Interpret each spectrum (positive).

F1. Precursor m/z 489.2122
strong (>30%): 489.2143 [precursor] 259.0965 [C15H15O4+] 487.1978 161.0591 [C10H9O2+] 443.2085
medium (5-30%): 229.0851 [C14H13O3+] 427.2126 [C25H31O6+ (CH2O3 lost)] 265.0842 445.2258 471.2004 [C26H31O8+ (H2O lost)] 444.2133 453.1907 [C26H29O7+ (2 H2O lost)] 95.0113 411.1794 [C24H27O6+ (C2H6O3 lost)] 428.2131 95.0484 [C6H7O+] 177.0555 260.0977 425.2002 277.1249 369.1684 [C22H25O5+] 163.0753 [C10H11O2+]
ID: Ion formula C26H33O9+; adduct and structure open. (p = 0.92). Eluted at 4.3 min.
Ranked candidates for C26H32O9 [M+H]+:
- Limonoate A-ring-lactone, CC1(C)OC2CC(=O)OCC23C1CC(=O)C1(C)C3CCC(C)(C(O)c2ccoc2)C12OC2C(=O)O (0.14)
- isolimonoic acid, CC1(C)OCC2(C(O)CC(=O)O)C1CC(=O)C1(C)C2CCC2(C)C(c3ccoc3)OC(=O)C3OC321 (0.14)
- Ichangin, CC(C)(O)C1CC(=O)C2(C)C(CCC3(C)C(c4ccoc4)OC(=O)C4OC432)C12COC(=O)CC2O (0.08)
- CC1(C)OC(CC(=O)O)C2(CO)C1CC(=O)C1(C)C2CCC2(C)C(c3ccoc3)OC(=O)C3OC321 (0.04)
- not listed (0.60)

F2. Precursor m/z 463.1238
strong (>30%): 301.0707 [C16H13O6+] 147.0447 [C9H7O2+] 286.0465 [C15H10O6+•]
medium (5-30%): 302.0742 463.1231 [precursor] 258.0529 [C14H10O5+•] 177.0570 148.0506
weak (<5%): 287.0498 379.1031 [C18H19O9+ (C4H4O2 lost)] 341.1376 235.0991 105.0334 303.0923 239.0827 179.0685 119.0489 229.0459 295.0631 259.0997 109.0269 189.0720
ID: Ion formula C22H23O11+; adduct and structure open. Likely class: Flavonoids. (p = 1.00). Eluted at 2.9 min.

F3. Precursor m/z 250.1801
strong (>30%): 250.1804 [precursor] 136.1120 [C9H14N+]
medium (5-30%): 166.0859 [C9H12NO2+ (C6H12 lost)] 182.1176 [C10H16NO2+ (C5H8 lost)] 181.1100 [C10H15NO2+•] 85.0284 [C4H5O2+] 127.0387 116.0701 [C5H10NO2+]
weak (<5%): 107.0854 [C8H11+] 135.1171 [C10H15+] 159.0286 168.1009 [C9H14NO2+ (C6H10 lost)] 97.0282 [C5H5O2+] 137.1154 105.0172 114.0549 [C5H8NO2+] 145.0501 120.0805 [C8H10N+] 99.0427 87.0066 81.0685 167.0878
ID: Ion C15H24NO2+, likely [M+H]+ of C15H23NO2; structure open. Likely class: Carboxylic acids and derivatives. (p = 0.95). Eluted at 2.4 min.

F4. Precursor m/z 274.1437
strong (>30%): 274.1441 [precursor] 202.0859 [C12H12NO2+ (C4H8O lost)] 256.1328 [C16H18NO2+ (H2O lost)] 172.0744 144.0804 [C10H10N+]
medium (5-30%): 226.0867 [C14H12NO2+ (C2H8O lost)] 203.0901 224.1055 257.1350 173.0810
weak (<5%): 227.0894 209.0804 174.0901 176.0701 186.0899 241.1104 216.1012 115.0536 230.0800 190.0856 212.0679 131.0475
ID: Ion C16H20NO3+, likely [M+H]+ of C16H19NO3; structure open. Likely class: Quinolines and derivatives. (p = 0.92). Eluted at 1.7 min.
Ranked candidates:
- COc1c(CC2OC2(C)C)c(=O)n(C)c2ccccc12 as [M+H]+ (0.14)
- Edulinine, COc1c(CC(O)C(C)(C)O)c(=O)n(C)c2ccccc12 as [M+H-H2O]+ (0.11)
- Orijanone, COc1c(CC(=O)C(C)C)c(=O)n(C)c2ccccc12 as [M+H]+ (0.11)
- COc1c2c(nc3c(C)cccc13)OC(C(C)(C)O)C2 as [M+H]+ (in silico) (0.06)
- not listed (0.58)

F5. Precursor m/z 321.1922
strong (>30%): 177.0547 [C10H9O3+] 321.1921 [precursor]
medium (5-30%): 145.0284 [C9H5O2+] 128.1186 [C6H14N3+] 281.0799 117.0320
weak (<5%): 248.1267 178.0574 304.1620 265.1576 290.1472 145.1480 149.0595 146.0294 259.0982 171.0999 234.1146 89.1061 163.0449 305.1756 141.0912 115.0857
ID: Ion C16H25N4O3+, likely [M+H]+ of C16H24N4O3; structure open. (p = 0.96). Eluted at 1.6 min.
Ranked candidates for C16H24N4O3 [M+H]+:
- CN=C(N)NCCCCNC(=O)C=Cc1ccc(O)c(OC)c1 (in silico) (0.20)
- not listed (0.80)

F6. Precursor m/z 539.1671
strong (>30%): 281.0805 [C17H13O4+]
medium (5-30%): 299.0868 282.0799 84.9590 219.1083 300.0956 147.0398 307.1053 498.4917 251.0722 263.0615 203.0290 349.0552
weak (<5%): 215.1325 309.1177 537.1951 231.1025 [C14H15O3+] 145.0208 271.0354 283.2185 228.0762 229.0857
ID: Ion formula C30H28NaO8+; adduct and structure open. (p = 0.99). Eluted at 5.1 min.

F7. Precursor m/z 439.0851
strong (>30%): 439.0854 [precursor]
medium (5-30%): 353.0838 [C14H18NaO9+ (C3H2O3 lost)] 407.0648 395.0967 173.1544 263.1284
weak (<5%): 289.0532 [C9H14NaO9+] 271.0456 [C11H11O8+] 229.0884 135.0809 [C9H11O+] 363.0666 [C15H16NaO9+ (C2H4O3 lost)] 155.1405 167.0685 [C7H12NaO3+] 151.0379 [C8H7O3+] 187.1127 437.1048 233.1110 339.0714 [C15H15O9+] 419.1474 145.0285 [C9H5O2+] 179.0674 [C8H12NaO3+] 419.1870
ID: Ion formula C17H20NaO12+; adduct and structure open. (p = 0.90). Eluted at 2.2 min.

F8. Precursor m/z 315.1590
strong (>30%): 163.0391 [C9H7O3+] 153.1278 [C10H17O+]
medium (5-30%): 135.1160 [C10H15+] 93.0695 [C7H9+] 164.0420 107.0860 [C8H11+] 154.1319 81.0701 [C6H9+] 136.1190
weak (<5%): 189.0498 199.0388 125.1315 109.1007 201.0555 187.0370 95.0826 119.0493 175.0378 91.0532 313.1470 255.1019 315.1579 [precursor]
ID: Ion formula C19H23O4+; adduct and structure open. (p = 1.00). Eluted at 4.4 min.

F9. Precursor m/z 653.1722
strong (>30%): 347.0768 [C17H15O8+]
medium (5-30%): 332.0539 [C16H12O8+•] 348.0811 127.0392 [C6H7O3+]
weak (<5%): 301.0332 [C15H9O7+] 145.0496 [C6H9O4+] 85.0294 349.0843 271.0833 99.0456 289.0307 163.0617 219.1009 177.0529 289.0963 303.0883 153.0169 187.0605 333.0527 91.0376 207.0639 457.0783
ID: Ion formula C29H33O17+; adduct and structure open. (p = 1.00). Eluted at 2.9 min.

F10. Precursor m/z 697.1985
strong (>30%): 391.1021 [C19H19O9+]
medium (5-30%): 392.1084 361.0553 [C17H13O9+] 333.0600 [C16H13O8+] 127.0400 343.0435 [C17H11O8+] 697.1978 [precursor] 376.0812
weak (<5%): 325.1049 393.1136 355.1229 [C13H23O11+] 318.0416 177.0558 103.0406 145.0492 326.1119 137.0614 338.1074 145.0316 362.0616 517.1725 337.1054
ID: Ion C31H37O18+, likely [M+H]+ of C31H36O18; structure open. (p = 0.95). Eluted at 3.8 min.
Ranked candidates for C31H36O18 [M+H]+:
- COc1cc(-c2oc3c(OC)c(O)c(OC)c(OC)c3c(=O)c2OC2OC(COC(=O)CC(C)(O)CC(=O)O)C(O)C(O)C2O)ccc1O (0.26)
- not listed (0.74)

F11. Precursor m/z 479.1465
strong (>30%): 251.0680 [C14H12NaO3+]
medium (5-30%): 269.0780 [C14H14NaO4+] 252.0725 151.0760 [C9H11O2+] 193.0500 [C10H9O4+] 270.0801 179.0716
weak (<5%): 151.0368 [C6H8NaO3+] 341.1373 [C20H21O5+] 359.1446 137.0597 163.0393 177.0521 153.0167 253.0722 265.0964 86.0969 169.1208 133.0614 205.0843 309.1184 229.0838
ID: Ion formula C28H24NaO6+; adduct and structure open. (p = 0.99). Eluted at 2.0 min.

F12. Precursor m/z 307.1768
strong (>30%): 307.1772 [precursor] 177.0546 [C10H9O3+ feruloyl acylium]
medium (5-30%): 145.0286 [C9H5O2+] 178.0581 290.1500 [C15H20N3O3+ (NH3 lost)]
weak (<5%): 114.1023 [C5H12N3+ (piece *CCCCN=C(N)N)] 117.0327 [C8H5O+] 149.0596 [C9H9O2+ (piece *C=Cc1ccc(O)c(OC)c1)] 248.1286 [C14H18NO3+ (piece *CCCCNC(=O)C=Cc1ccc(O)c(OC)c1)] 131.1295 [C5H15N4+ (piece *NCCCCN=C(N)N)] 115.0877 146.0323 127.0393 265.1547 247.1450 [C14H19N2O2+ (CH4N2O lost)] 291.1524 157.1103
ID: C15H22N4O3, seen as [M+H]+. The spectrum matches Feruloyl agmatine, COc1cc(C=CC(=O)NCCCCN=C(N)N)ccc1O (MSI level 2). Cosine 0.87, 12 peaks. Eluted at 1.6 min.

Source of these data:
Species: Citrus sinensis
MS platform: maXis 4G
Preparation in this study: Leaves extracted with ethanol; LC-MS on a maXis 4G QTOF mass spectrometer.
Material: leaf
Extract: ethanol
Method: maXis 4G LC-MS
Study: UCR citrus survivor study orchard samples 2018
